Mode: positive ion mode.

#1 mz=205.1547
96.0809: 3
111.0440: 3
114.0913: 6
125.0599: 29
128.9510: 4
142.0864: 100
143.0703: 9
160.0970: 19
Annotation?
Ion formula C9H21N2O3+; adduct and structure open. RT = 129 s.
Peaks: 114.0913: C6H12NO+ (loss of C3H9NO2) | 142.0864: C7H12NO2+ (loss of C2H9NO) | 160.0970: C7H14NO3+ (loss of C2H7N)

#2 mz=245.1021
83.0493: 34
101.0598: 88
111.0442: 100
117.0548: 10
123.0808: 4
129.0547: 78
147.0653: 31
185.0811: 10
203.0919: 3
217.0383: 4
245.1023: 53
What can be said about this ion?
Ion C11H17O6+, likely [M+H]+ of C11H16O6; structure open. RT = 245 s.
Peaks: 83.0493: C5H7O+ | 101.0598: C5H9O2+ | 111.0442: C6H7O2+ | 117.0548: C5H9O3+ | 129.0547: C6H9O3+ | 147.0653: C6H11O4+ (loss of C5H6O2) | 185.0811: C9H13O4+ (loss of C2H4O2) | 245.1023: C11H17O6+ (precursor)

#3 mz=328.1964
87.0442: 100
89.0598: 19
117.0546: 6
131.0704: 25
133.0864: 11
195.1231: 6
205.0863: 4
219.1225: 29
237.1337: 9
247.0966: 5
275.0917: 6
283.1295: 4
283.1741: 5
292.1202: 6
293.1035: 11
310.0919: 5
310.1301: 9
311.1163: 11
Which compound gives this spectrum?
Ion C13H30NO8+, likely [M+NH4]+ of C13H26O8; structure open. RT = 186 s.
Peaks: 87.0442: C4H7O2+ | 89.0598: C4H9O2+ | 117.0546: C5H9O3+ | 131.0704: C6H11O3+ | 133.0864: C6H13O3+ | 195.1231: C8H19O5+ | 219.1225: C10H19O5+ | 237.1337: C10H21O6+ (loss of C3H9NO2)

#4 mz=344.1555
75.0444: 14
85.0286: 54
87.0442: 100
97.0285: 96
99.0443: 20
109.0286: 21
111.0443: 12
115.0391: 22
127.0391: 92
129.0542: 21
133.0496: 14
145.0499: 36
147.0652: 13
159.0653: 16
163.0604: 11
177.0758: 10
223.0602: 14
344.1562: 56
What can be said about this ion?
Ion C12H26NO10+, likely [M+NH4]+ of C12H22O10; structure open. Likely class: Organooxygen compounds. RT = 41 s.
Peaks: 75.0444: C3H7O2+ | 85.0286: C4H5O2+ | 87.0442: C4H7O2+ | 97.0285: C5H5O2+ | 99.0443: C5H7O2+ | 109.0286: C6H5O2+ | 111.0443: C6H7O2+ | 115.0391: C5H7O3+ | 127.0391: C6H7O3+ | 129.0542: C6H9O3+ | 133.0496: C5H9O4+ | 145.0499: C6H9O4+ | 147.0652: C6H11O4+ | 159.0653: C7H11O4+ | 163.0604: C6H11O5+ | 177.0758: C7H13O5+ | 344.1562: C12H26NO10+ (precursor)

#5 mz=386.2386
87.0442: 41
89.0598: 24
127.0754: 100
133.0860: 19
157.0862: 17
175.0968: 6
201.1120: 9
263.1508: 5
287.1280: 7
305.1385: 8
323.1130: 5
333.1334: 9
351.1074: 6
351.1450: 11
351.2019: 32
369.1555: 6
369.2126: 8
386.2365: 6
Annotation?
Ion C16H36NO9+, likely [M+NH4]+ of C16H32O9; structure open. RT = 262 s.
Peaks: 87.0442: C4H7O2+ | 89.0598: C4H9O2+ | 127.0754: C7H11O2+ | 133.0860: C6H13O3+ | 157.0862: C8H13O3+ | 175.0968: C8H15O4+ | 201.1120: C10H17O4+ | 351.2019: C16H31O8+ (loss of H2O + NH3) | 369.2126: C16H33O9+ (loss of NH3) | 386.2365: C16H36NO9+ (precursor)

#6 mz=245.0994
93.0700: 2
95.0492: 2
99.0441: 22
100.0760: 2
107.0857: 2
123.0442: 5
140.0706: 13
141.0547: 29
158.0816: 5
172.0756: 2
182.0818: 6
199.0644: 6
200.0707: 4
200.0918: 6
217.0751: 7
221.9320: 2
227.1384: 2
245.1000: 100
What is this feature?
Ion C9H18NaO6+, likely [M+Na]+ of C9H18O6; structure open. This ion alone may not settle the call. RT = 150 s.
Peaks: 93.0700: C7H9+ | 95.0492: C6H7O+ | 99.0441: C5H7O2+ | 107.0857: C8H11+ | 123.0442: C7H7O2+ | 141.0547: C7H9O3+ | 245.1000: C9H18NaO6+ (precursor)

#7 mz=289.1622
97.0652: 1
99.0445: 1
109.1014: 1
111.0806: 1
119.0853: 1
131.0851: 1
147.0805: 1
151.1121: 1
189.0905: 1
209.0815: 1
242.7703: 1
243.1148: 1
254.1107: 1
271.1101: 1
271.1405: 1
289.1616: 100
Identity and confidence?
Ion C12H26NaO6+, likely [M+Na]+ of C12H26O6; structure open. Likely class: Organooxygen compounds. This ion alone may not settle the call. RT = 232 s.
Peaks: 97.0652: C6H9O+ | 99.0445: C5H7O2+ | 109.1014: C8H13+ | 111.0806: C7H11O+ | 119.0853: C9H11+ | 131.0851: C10H11+ | 147.0805: C10H11O+ | 151.1121: C10H15O+ | 289.1616: C12H26NaO6+ (precursor)

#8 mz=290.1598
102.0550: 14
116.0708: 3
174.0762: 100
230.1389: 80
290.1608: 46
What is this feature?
Ion formula probably C13H24NO6+. Likely class: Carboxylic acids and derivatives. RT = 204 s.
Peaks: 102.0550: C4H8NO2+ | 174.0762: C7H12NO4+ | 230.1389: C11H20NO4+ (loss of C2H4O2) | 290.1608: C13H24NO6+ (precursor)

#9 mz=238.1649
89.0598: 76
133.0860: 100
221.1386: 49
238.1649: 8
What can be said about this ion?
Ion formula C10H24NO5+; adduct and structure open. Likely class: Organooxygen compounds. RT = 190 s.
Peaks: 89.0598: C4H9O2+ | 133.0860: C6H13O3+ | 221.1386: C10H21O5+ (loss of NH3) | 238.1649: C10H24NO5+ (precursor)

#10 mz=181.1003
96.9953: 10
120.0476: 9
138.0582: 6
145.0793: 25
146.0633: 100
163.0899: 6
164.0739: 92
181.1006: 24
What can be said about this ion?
Ion C6H17N2O2S+, likely [M+H]+ of C6H16N2O2S; structure open. RT = 33 s.
Peaks: 120.0476: C4H10NOS+ (loss of C2H7NO) | 138.0582: C4H12NO2S+ (loss of C2H5N) | 145.0793: C6H13N2S+ (loss of 2 H2O) | 146.0633: C6H12NOS+ (loss of H2O + NH3) | 163.0899: C6H15N2OS+ (loss of H2O) | 164.0739: C6H14NO2S+ (loss of NH3) | 181.1006: C6H17N2O2S+ (precursor)

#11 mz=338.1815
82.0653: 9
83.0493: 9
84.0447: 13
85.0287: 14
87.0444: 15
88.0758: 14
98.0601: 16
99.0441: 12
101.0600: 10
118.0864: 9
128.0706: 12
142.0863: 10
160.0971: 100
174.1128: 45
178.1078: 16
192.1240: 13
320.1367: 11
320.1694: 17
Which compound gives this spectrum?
Ion formula C14H28NO8+; adduct and structure open. RT = 41 s.
Peaks: 82.0653: C5H8N+ | 83.0493: C5H7O+ | 84.0447: C4H6NO+ | 85.0287: C4H5O2+ | 87.0444: C4H7O2+ | 88.0758: C4H10NO+ | 98.0601: C5H8NO+ | 99.0441: C5H7O2+ | 101.0600: C5H9O2+ | 118.0864: C5H12NO2+ | 128.0706: C6H10NO2+ | 142.0863: C7H12NO2+ | 160.0971: C7H14NO3+ | 174.1128: C8H16NO3+ | 178.1078: C7H16NO4+ | 192.1240: C8H18NO4+

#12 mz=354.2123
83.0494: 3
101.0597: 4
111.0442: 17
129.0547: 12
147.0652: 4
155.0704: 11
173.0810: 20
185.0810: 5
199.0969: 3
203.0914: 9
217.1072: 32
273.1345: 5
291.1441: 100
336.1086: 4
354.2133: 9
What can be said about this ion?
Ion C15H32NO8+, likely [M+NH4]+ of C15H28O8; structure open. RT = 212 s.
Peaks: 111.0442: C6H7O2+ | 129.0547: C6H9O3+ | 147.0652: C6H11O4+ | 155.0704: C8H11O3+ | 173.0810: C8H13O4+ | 185.0810: C9H13O4+ | 273.1345: C13H21O6+ (loss of C2H11NO2) | 291.1441: C13H23O7+ (loss of C2H9NO) | 354.2133: C15H32NO8+ (precursor)

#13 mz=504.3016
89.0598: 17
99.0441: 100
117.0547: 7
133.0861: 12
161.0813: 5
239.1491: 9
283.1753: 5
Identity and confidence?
Ion C21H46NO12+, likely [M+NH4]+ of C21H42O12; structure open. Likely class: Carboxylic acids and derivatives. RT = 264 s.
Peaks: 89.0598: C4H9O2+ | 99.0441: C5H7O2+ | 117.0547: C5H9O3+ | 133.0861: C6H13O3+ | 161.0813: C7H13O4+ | 239.1491: C10H23O6+ | 283.1753: C12H27O7+
Possible structures for C21H42O12 [M+NH4]+ (probability): O=C(O)CCOCCOCCOCCOCCOCCOCCOCCOCCOCCO, p=0.26 | O=C(CCOCCOCCOCCOCCOCCOCCOCCOCCO)OCCO (in silico), p=0.07 | none of these, p=0.67

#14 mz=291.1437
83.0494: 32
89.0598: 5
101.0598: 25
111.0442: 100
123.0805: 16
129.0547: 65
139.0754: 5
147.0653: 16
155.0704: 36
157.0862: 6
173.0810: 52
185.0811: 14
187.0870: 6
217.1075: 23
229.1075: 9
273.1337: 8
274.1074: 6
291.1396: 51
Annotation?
No confident match or formula. RT = 201 s

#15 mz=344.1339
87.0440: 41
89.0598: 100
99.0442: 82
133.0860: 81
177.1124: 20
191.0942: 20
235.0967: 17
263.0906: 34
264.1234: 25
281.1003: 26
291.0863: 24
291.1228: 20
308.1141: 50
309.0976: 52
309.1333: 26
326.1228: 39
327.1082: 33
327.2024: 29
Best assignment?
Ion formula C15H22NO8+; adduct and structure open. RT = 187 s.
Peaks: 87.0440: C4H7O2+ | 89.0598: C4H9O2+ | 99.0442: C5H7O2+ | 133.0860: C6H13O3+ | 177.1124: C8H17O4+ | 191.0942: C11H13NO2+• | 235.0967: C13H15O4+ | 264.1234: C14H18NO4+ (loss of CH4O4) | 291.0863: C15H15O6+ (loss of 2 H2O + NH3) | 308.1141: C15H18NO6+ (loss of 2 H2O) | 309.0976: C15H17O7+ (loss of H2O + NH3) | 326.1228: C15H20NO7+ (loss of H2O) | 327.1082: C15H19O8+ (loss of NH3)

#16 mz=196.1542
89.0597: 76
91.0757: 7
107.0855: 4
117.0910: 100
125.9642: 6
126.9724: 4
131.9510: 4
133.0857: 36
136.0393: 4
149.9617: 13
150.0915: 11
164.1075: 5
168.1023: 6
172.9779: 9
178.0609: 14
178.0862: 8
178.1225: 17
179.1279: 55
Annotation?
Ion formula C8H22NO4+; adduct and structure open. This ion alone may not settle the call. RT = 185 s.
Peaks: 89.0597: C4H9O2+ | 91.0757: C4H11O2+ | 107.0855: C8H11+ (loss of H11NO4) | 117.0910: C6H13O2+ (loss of C2H9NO2) | 133.0857: C6H13O3+ (loss of C2H9NO) | 179.1279: C8H19O4+ (loss of NH3)

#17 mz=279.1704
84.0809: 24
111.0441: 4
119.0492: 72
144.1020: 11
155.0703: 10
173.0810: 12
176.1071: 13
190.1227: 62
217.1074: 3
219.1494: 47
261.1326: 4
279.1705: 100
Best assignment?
Ion C15H23N2O3+, likely [M+H]+ of C15H22N2O3; structure open. Likely class: Benzene and substituted derivatives. RT = 231 s.
Peaks: 84.0809: C5H10N+ | 111.0441: C6H7O2+ | 119.0492: C8H7O+ | 144.1020: C7H14NO2+ | 155.0703: C8H11O3+ | 176.1071: C11H14NO+ | 190.1227: C12H16NO+ (loss of C3H7NO2) | 219.1494: C13H19N2O+ (loss of C2H4O2) | 279.1705: C15H23N2O3+ (precursor)

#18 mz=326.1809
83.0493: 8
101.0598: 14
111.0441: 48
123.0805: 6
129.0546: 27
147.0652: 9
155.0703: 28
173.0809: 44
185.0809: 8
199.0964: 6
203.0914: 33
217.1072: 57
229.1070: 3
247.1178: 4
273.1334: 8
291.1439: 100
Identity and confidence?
Ion C13H28NO8+, likely [M+NH4]+ of C13H24O8; structure open. RT = 212 s.
Peaks: 83.0493: C5H7O+ | 101.0598: C5H9O2+ | 111.0441: C6H7O2+ | 123.0805: C8H11O+ | 129.0546: C6H9O3+ | 147.0652: C6H11O4+ | 155.0703: C8H11O3+ | 173.0809: C8H13O4+ | 199.0964: C10H15O4+ | 217.1072: C10H17O5+ | 247.1178: C11H19O6+ (loss of C2H9NO2) | 273.1334: C13H21O6+ (loss of 2 H2O + NH3) | 291.1439: C13H23O7+ (loss of H2O + NH3)
Possible structures for C13H24O8 [M+NH4]+ (probability): O=C(CCCCC(=O)OCC(O)CO)OCCOCCO, p=0.10 | none of these, p=0.90

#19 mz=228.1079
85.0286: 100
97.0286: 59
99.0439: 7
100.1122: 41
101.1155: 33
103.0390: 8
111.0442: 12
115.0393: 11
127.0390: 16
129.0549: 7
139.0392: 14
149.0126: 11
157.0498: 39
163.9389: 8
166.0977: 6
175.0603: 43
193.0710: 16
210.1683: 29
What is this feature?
Ion formula C7H18NO7+; adduct and structure open. RT = 39 s.
Peaks: 85.0286: C4H5O2+ | 97.0286: C5H5O2+ | 99.0439: C5H7O2+ | 103.0390: C4H7O3+ | 111.0442: C6H7O2+ | 115.0393: C5H7O3+ | 127.0390: C6H7O3+ | 129.0549: C6H9O3+ (loss of CH9NO4) | 139.0392: C7H7O3+ (loss of H11NO4) | 157.0498: C7H9O4+ (loss of H9NO3) | 175.0603: C7H11O5+ (loss of 2 H2O + NH3) | 193.0710: C7H13O6+ (loss of H2O + NH3)

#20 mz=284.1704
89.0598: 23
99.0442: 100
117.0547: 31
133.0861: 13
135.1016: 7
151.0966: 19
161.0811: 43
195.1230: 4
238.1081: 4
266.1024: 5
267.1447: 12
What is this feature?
Ion C11H26NO7+, likely [M+NH4]+ of C11H22O7; structure open. RT = 172 s.
Peaks: 89.0598: C4H9O2+ | 99.0442: C5H7O2+ | 117.0547: C5H9O3+ | 133.0861: C6H13O3+ | 135.1016: C6H15O3+ | 151.0966: C6H15O4+ | 267.1447: C11H23O7+ (loss of NH3)
Possible structures for C11H22O7 [M+NH4]+ (probability): O=C(O)CCOCCOCCOCCOCCO (in silico), p=0.09 | CC(O)C(=O)OCCOCCOCCOCCO (in silico), p=0.03 | none of these, p=0.88

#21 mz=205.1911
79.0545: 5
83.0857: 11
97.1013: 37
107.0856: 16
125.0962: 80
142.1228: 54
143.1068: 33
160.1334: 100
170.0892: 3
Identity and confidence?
Ion formula C10H25N2O2+; adduct and structure open. RT = 196 s.
Peaks: 79.0545: C6H7+ | 83.0857: C6H11+ | 97.1013: C7H13+ | 107.0856: C8H11+ (loss of C2H14N2O2) | 142.1228: C8H16NO+ (loss of C2H9NO) | 160.1334: C8H18NO2+ (loss of C2H7N)

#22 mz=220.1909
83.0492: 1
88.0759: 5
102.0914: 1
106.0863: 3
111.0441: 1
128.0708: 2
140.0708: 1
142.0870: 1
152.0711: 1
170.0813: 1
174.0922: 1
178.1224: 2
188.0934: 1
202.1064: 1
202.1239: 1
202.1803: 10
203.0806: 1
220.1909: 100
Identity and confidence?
Ion formula C11H26NO3+; adduct and structure open. RT = 78 s.
Peaks: 83.0492: C5H7O+ | 88.0759: C4H10NO+ | 102.0914: C5H12NO+ | 106.0863: C4H12NO2+ | 202.1803: C11H24NO2+ (loss of H2O) | 220.1909: C11H26NO3+ (precursor)

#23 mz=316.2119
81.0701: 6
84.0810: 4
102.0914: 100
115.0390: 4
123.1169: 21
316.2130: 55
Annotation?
Ion C16H30NO5+, likely [M+H]+ of C16H29NO5; structure open. Likely class: Fatty Acyls. RT = 198 s.
Peaks: 81.0701: C6H9+ | 102.0914: C5H12NO+ | 123.1169: C9H15+ | 316.2130: C16H30NO5+ (precursor)
Possible structures for C16H29NO5 [M+H]+ (probability): COC(=O)CCC(=O)OCCN1C(C)(C)CC(O)CC1(C)C, p=0.11 | CC1(C)CC(OC(=O)CCCC(=O)O)CC(C)(C)N1CCO (in silico), p=0.03 | COC(=O)CCC(=O)OC1CC(C)(C)N(CCO)C(C)(C)C1 (in silico), p=0.03 | none of these, p=0.83

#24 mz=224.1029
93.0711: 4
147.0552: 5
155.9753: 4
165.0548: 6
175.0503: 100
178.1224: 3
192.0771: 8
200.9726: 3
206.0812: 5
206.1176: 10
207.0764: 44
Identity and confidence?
Ion formula C10H14N3O3+; adduct and structure open. RT = 185 s.
Peaks: 147.0552: C8H7N2O+ (loss of C2H7NO2) | 165.0548: C9H9O3+ (loss of CH5N3) | 175.0503: C9H7N2O2+ (loss of CH7NO) | 192.0771: C9H10N3O2+ (loss of CH4O) | 207.0764: C10H11N2O3+ (loss of NH3)

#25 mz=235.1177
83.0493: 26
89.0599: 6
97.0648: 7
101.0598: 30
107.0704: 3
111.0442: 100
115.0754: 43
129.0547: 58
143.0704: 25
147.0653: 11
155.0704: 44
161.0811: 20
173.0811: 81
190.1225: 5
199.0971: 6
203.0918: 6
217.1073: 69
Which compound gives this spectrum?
Ion formula C10H19O6+; adduct and structure open. RT = 236 s.
Peaks: 83.0493: C5H7O+ | 89.0599: C4H9O2+ | 97.0648: C6H9O+ | 101.0598: C5H9O2+ | 111.0442: C6H7O2+ | 115.0754: C6H11O2+ | 129.0547: C6H9O3+ | 143.0704: C7H11O3+ (loss of C3H8O3) | 147.0653: C6H11O4+ (loss of C4H8O2) | 155.0704: C8H11O3+ (loss of C2H8O3) | 161.0811: C7H13O4+ (loss of C3H6O2) | 173.0811: C8H13O4+ (loss of C2H6O2) | 199.0971: C10H15O4+ (loss of 2 H2O) | 203.0918: C9H15O5+ (loss of CH4O) | 217.1073: C10H17O5+ (loss of H2O)

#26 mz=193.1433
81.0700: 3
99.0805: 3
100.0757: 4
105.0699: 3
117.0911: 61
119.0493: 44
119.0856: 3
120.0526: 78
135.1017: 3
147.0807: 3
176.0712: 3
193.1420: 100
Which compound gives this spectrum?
Unassigned. RT = 219 s

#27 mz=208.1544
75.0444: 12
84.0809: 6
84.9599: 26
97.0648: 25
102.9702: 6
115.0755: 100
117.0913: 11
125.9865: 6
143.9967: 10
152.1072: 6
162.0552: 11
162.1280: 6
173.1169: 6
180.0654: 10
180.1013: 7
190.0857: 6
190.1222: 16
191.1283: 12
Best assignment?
Ion formula C9H22NO4+; adduct and structure open. This ion alone may not settle the call. RT = 199 s.
Peaks: 75.0444: C3H7O2+ | 97.0648: C6H9O+ | 115.0755: C6H11O2+ (loss of C3H11NO2) | 117.0913: C6H13O2+ (loss of C3H9NO2) | 173.1169: C9H17O3+ (loss of H2O + NH3) | 191.1283: C9H19O4+ (loss of NH3)

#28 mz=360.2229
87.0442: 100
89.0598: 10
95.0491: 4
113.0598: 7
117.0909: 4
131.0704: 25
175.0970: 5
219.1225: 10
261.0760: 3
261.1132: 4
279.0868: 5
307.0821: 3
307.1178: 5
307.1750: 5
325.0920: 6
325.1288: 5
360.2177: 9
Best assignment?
Ion formula C14H34NO9+; adduct and structure open. This ion alone may not settle the call. RT = 185 s.
Peaks: 87.0442: C4H7O2+ | 89.0598: C4H9O2+ | 113.0598: C6H9O2+ | 131.0704: C6H11O3+ | 175.0970: C8H15O4+ | 307.1750: C14H27O7+ (loss of 2 H2O + NH3)

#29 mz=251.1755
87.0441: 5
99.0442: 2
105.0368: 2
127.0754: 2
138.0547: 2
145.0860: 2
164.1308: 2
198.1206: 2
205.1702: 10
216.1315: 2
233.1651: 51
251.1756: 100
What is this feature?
Ion C14H23N2O2+, likely [M+H]+ of C14H22N2O2; structure open. RT = 238 s.
Peaks: 87.0441: C4H7O2+ | 127.0754: C7H11O2+ | 205.1702: C13H21N2+ (loss of CH2O2) | 233.1651: C14H21N2O+ (loss of H2O) | 251.1756: C14H23N2O2+ (precursor)

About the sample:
Source given for the study: environmental samples
Mass spectrometer: Q Exactive
Setting: coral reef
Material: reef water dissolved organic matter
Dataset: Moorea2021 Diel PearlJam Recharge
